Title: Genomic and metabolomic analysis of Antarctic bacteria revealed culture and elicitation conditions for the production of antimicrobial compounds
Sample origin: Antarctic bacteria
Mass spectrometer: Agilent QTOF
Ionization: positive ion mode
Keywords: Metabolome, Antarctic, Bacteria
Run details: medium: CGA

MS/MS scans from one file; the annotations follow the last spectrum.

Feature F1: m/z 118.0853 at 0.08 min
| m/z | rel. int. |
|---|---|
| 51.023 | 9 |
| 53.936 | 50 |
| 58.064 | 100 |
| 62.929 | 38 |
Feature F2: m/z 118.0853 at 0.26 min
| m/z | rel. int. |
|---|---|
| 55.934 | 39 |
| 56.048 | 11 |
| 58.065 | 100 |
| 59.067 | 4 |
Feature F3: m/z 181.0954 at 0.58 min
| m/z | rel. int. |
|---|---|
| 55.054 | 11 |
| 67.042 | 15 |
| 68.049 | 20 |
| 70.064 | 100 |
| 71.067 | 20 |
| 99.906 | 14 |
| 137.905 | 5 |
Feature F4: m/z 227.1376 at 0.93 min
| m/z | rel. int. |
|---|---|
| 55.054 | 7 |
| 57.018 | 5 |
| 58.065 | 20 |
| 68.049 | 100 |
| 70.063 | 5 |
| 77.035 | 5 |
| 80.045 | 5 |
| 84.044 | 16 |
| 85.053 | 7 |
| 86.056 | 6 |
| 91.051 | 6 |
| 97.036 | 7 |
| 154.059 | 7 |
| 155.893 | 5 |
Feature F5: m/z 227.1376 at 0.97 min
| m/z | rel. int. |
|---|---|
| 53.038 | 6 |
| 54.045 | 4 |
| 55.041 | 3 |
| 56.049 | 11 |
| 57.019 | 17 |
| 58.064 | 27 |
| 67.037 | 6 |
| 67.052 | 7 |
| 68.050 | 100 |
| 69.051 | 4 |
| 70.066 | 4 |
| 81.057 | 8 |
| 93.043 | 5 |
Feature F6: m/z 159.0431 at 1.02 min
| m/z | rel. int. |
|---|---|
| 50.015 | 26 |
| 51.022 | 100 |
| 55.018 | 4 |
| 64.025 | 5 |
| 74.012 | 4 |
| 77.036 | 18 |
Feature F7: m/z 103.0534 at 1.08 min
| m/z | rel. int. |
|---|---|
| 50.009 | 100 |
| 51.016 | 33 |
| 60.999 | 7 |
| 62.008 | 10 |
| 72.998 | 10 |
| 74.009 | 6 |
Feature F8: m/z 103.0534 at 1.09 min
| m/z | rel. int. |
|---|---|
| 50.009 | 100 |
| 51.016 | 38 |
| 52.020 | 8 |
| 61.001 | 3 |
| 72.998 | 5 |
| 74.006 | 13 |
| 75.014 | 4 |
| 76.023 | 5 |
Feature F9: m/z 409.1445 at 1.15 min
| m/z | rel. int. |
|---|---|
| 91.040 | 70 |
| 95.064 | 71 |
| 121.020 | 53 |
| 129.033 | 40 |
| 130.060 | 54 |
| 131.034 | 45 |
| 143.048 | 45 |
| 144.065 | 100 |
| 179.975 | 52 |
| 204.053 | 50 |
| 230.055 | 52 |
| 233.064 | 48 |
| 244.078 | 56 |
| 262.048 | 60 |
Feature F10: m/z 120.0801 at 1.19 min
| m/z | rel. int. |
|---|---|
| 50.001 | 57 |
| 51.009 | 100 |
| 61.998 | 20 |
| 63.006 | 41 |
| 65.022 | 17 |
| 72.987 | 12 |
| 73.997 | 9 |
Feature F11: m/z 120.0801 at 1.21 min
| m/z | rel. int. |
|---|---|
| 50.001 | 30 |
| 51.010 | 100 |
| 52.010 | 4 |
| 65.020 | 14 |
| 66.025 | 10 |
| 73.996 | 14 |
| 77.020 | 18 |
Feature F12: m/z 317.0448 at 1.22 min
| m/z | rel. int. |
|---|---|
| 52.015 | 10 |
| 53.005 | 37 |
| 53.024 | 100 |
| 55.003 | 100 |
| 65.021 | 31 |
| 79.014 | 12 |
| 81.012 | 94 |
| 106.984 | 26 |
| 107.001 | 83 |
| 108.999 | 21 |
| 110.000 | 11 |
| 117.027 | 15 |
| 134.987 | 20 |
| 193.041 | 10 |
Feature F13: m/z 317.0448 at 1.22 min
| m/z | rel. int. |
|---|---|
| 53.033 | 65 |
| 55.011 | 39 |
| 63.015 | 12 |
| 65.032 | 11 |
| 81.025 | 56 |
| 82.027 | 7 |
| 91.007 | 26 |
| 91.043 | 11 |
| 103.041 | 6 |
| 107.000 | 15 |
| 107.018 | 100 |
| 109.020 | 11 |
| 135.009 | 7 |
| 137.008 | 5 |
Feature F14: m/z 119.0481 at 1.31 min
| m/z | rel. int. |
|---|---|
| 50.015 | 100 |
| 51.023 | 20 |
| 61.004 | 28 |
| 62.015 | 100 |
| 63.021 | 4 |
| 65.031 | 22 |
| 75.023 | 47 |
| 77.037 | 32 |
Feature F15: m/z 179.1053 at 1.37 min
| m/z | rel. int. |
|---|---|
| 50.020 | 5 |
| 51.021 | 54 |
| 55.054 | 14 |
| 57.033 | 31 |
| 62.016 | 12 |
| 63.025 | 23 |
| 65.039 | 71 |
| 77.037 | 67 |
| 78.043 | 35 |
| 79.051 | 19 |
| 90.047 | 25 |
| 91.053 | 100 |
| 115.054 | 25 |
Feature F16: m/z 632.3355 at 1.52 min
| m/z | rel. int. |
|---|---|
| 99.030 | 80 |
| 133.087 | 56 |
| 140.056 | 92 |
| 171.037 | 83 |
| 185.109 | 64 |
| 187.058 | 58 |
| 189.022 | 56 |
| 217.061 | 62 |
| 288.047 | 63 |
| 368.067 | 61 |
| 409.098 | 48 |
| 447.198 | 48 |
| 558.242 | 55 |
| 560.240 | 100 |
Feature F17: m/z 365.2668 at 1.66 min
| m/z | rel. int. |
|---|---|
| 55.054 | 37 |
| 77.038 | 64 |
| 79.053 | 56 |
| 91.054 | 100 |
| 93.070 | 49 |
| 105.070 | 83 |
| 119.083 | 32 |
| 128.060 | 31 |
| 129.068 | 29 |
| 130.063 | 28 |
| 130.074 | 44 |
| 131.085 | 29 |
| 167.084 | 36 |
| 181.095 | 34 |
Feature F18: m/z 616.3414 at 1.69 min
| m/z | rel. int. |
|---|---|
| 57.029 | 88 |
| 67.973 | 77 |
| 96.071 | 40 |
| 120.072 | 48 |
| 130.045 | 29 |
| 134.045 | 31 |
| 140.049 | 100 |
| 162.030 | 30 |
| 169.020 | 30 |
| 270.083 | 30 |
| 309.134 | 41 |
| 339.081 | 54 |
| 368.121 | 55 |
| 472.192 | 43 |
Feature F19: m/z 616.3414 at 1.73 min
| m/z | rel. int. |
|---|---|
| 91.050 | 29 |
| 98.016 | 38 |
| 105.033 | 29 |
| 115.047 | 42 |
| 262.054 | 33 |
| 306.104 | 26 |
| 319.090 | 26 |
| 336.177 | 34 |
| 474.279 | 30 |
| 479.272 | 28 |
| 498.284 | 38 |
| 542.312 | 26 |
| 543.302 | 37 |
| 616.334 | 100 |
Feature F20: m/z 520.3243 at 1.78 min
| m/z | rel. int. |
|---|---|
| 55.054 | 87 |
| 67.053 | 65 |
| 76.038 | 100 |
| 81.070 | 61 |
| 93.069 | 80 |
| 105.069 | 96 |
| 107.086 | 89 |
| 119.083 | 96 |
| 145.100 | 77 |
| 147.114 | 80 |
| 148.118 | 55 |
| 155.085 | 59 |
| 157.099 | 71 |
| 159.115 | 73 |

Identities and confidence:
F1 (118.0853): Composition C5H12NO2+; not identified further.
Peak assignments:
  51.023 = C4H3+ (CH9NO2 lost)
  58.064 = C3H8N+ (C2H4O2 lost)
F2 (118.0853): Composition C5H12NO2+; not identified further.
Peak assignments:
  56.048 = C3H6N+ (C2H6O2 lost)
  58.065 = C3H8N+ (C2H4O2 lost)
F3 (181.0954): Composition C9H13N2O2+; not identified further.
Peak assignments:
  55.054 = C4H7+ (C5H6N2O2 lost)
  68.049 = C4H6N+ (C5H7NO2 lost)
  70.064 = C4H8N+ (C5H5NO2 lost)
F4 (227.1376): Ion C11H19N2O3+, likely [M+H]+ of C11H18N2O3; structure open. Likely class: Carboxylic acids and derivatives.
Peak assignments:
  55.054 = C4H7+ (C7H12N2O3 lost)
  58.065 = C3H8N+ (C8H11NO3 lost)
  68.049 = C4H6N+ (C7H13NO3 lost)
  84.044 = C4H6NO+ (C7H13NO2 lost)
  91.051 = C2H7N2O2+ (C9H12O lost)
Possible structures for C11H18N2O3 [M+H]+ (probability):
  8% cyclo(L-Leu-L-4-Hyp), CC(C)CC1NC(=O)C2CC(O)CN2C1=O
  4% CC(C)CC1NC(=O)C2C(O)CCN2C1=O
  88% not listed
F5 (227.1376): Ion C11H19N2O3+, likely [M+H]+ of C11H18N2O3; structure open.
Peak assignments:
  53.038 = C4H5+ (C7H14N2O3 lost)
  56.049 = C3H6N+ (C8H13NO3 lost)
  58.064 = C3H8N+ (C8H11NO3 lost)
  68.050 = C4H6N+ (C7H13NO3 lost)
  70.066 = C4H8N+ (C7H11NO3 lost)
  93.043 = C5H5N2+ (C6H14O3 lost)
Possible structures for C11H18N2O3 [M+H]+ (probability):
  10% CC(C)CC1NC(=O)C2C(O)CCN2C1=O
  9% cyclo(L-Leu-L-4-Hyp), CC(C)CC1NC(=O)C2CC(O)CN2C1=O
  6% CCC(C)C1NC(=O)C2C(O)CCN2C1=O
  4% CCC(C)C1NC(=O)C2CC(O)CN2C1=O
  71% not listed
F6 (159.0431): Composition C10H7O2+; not identified further.
Peak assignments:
  51.022 = C4H3+ (C6H4O2 lost)
Possible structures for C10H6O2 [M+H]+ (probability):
  6% 4-oxo-4-phenylbut-2-ynal, O=CC#CC(=O)c1ccccc1
  4% 1,4-Naphthoquinone, O=C1C=CC(=O)c2ccccc21
  90% not listed
F7 (103.0534): No annotation.
F8 (103.0534): No confident match or formula.
F9 (409.1445): Unassigned.
F10 (120.0801): Composition C8H10N+; not identified further.
Peak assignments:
  50.001 = C3N+ (C5H10 lost)
F11 (120.0801): Composition C8H10N+; not identified further.
Peak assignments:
  50.001 = C3N+ (C5H10 lost)
F12 (317.0448): No confident match or formula.
F13 (317.0448): Unassigned.
F14 (119.0481): Composition C8H7O+; not identified further.
Peak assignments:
  51.023 = C4H3+ (C4H4O lost)
  77.037 = C6H5+ (C2H2O lost)
F15 (179.1053): Composition C11H15O2+; not identified further.
Peak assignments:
  55.054 = C4H7+ (C7H8O2 lost)
  57.033 = C3H5O+ (C8H10O lost)
  65.039 = C5H5+ (C6H10O2 lost)
  77.037 = C6H5+ (C5H10O2 lost)
  91.053 = C7H7+ (C4H8O2 lost)
  115.054 = C9H7+ (C2H8O2 lost)
F16 (632.3355): No confident match or formula.
F17 (365.2668): Composition C22H37O4+; not identified further.
Peak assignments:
  55.054 = C4H7+
  77.038 = C6H5+
  79.053 = C6H7+
  91.054 = C7H7+
  93.070 = C7H9+
  105.070 = C8H9+
  131.085 = C10H11+
  167.084 = C13H11+ (C9H26O4 lost)
F18 (616.3414): Unassigned.
F19 (616.3414): No confident match or formula.
F20 (520.3243): Composition C29H46NO7+; not identified further.
Peak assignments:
  55.054 = C4H7+
  67.053 = C5H7+
  76.038 = C2H6NO2+
  81.070 = C6H9+
  93.069 = C7H9+
  105.069 = C8H9+
  107.086 = C8H11+
  145.100 = C11H13+
  155.085 = C12H11+
  159.115 = C12H15+
